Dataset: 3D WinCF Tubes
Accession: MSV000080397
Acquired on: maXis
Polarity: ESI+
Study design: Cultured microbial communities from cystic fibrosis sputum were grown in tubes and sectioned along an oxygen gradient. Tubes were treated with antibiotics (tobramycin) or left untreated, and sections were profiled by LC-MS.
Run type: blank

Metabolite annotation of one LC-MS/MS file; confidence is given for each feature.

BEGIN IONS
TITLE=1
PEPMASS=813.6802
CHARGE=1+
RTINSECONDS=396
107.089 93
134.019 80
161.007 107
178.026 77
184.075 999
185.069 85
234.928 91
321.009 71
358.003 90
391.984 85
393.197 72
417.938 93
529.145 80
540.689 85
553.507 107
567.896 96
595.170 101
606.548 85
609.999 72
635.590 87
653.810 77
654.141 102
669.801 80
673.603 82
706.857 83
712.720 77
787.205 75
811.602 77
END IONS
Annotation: Lipid: SM 42:2;O2 (C47H93N2O6P, [M+H]+). Sum composition; the individual chains are not resolved.
Annotated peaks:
178.026 C5H9NO4P+

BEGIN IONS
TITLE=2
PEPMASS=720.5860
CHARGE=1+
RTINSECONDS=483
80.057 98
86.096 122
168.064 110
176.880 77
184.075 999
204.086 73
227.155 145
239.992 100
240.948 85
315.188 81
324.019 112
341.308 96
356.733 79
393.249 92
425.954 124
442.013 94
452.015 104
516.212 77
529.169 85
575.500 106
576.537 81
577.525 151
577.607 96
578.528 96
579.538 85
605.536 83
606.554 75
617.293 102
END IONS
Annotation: ether phosphatidylcholine; PC O-32:0; C40H82NO7P; [M+H]+.
Annotated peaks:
86.096 C5H12N+
168.064 C8H10NO3+
575.500 C37H67O4+ (loss of C3H16NO3P)
577.525 C34H74O4P+ (loss of C6H9NO3)
578.528 C33H73NO4P+ (loss of C7H10O3)
606.554 C35H77NO4P+ (loss of C5H6O3)

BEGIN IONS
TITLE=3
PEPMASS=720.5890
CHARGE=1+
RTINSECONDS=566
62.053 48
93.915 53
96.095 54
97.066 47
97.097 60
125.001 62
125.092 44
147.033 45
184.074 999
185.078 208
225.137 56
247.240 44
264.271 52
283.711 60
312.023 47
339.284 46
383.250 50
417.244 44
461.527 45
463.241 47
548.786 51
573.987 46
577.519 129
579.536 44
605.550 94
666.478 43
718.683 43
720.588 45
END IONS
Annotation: Level 3: PC O-32:0 | C40H82NO7P | [M+H]+.
Annotated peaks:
247.240 C18H31+
577.519 C37H69O4+ (loss of C3H14NO3P)
579.536 C37H71O4+ (loss of C3H12NO3P)
605.550 C39H73O4+ (loss of CH10NO3P)
720.588 C40H83NO7P+ precursor

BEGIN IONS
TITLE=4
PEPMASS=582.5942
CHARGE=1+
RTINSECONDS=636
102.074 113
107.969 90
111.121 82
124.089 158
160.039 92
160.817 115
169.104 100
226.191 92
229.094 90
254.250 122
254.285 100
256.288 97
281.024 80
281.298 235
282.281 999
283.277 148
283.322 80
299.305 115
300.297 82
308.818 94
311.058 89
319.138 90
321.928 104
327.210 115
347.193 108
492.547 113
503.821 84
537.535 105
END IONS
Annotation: Ion formula C36H76N3O2+; adduct and structure open. This ion alone may not settle the call.
Annotated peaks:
226.191 C12H24N3O+
254.285 C17H36N+
282.281 C18H36NO+
299.305 C18H39N2O+
492.547 C34H70N+ (loss of C2H6N2O2)
537.535 C34H69N2O2+ (loss of C2H7N)

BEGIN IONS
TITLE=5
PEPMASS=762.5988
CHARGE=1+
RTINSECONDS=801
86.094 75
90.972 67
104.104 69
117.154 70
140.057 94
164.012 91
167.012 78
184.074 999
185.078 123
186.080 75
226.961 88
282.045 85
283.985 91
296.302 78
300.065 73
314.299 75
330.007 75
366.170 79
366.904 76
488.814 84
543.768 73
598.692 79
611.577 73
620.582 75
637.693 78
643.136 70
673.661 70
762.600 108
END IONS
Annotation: Fragments are those of a phosphatidylcholine. Mass fits PC 34:0, C42H84NO8P, as [M+H]+.

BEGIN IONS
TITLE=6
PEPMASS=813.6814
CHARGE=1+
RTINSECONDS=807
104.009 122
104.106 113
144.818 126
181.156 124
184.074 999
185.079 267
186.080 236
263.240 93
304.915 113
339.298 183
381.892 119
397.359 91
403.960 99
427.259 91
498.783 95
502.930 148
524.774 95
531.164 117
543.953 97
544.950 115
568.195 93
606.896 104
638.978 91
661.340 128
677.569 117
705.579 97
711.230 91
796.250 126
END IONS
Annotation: SM 42:2;O2, C47H93N2O6P, [M+H]+; sphingomyelin by its class-specific fragments. Sum composition; the individual chains are not resolved.
Annotated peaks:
104.106 C5H14NO+
339.298 C20H39N2O2+
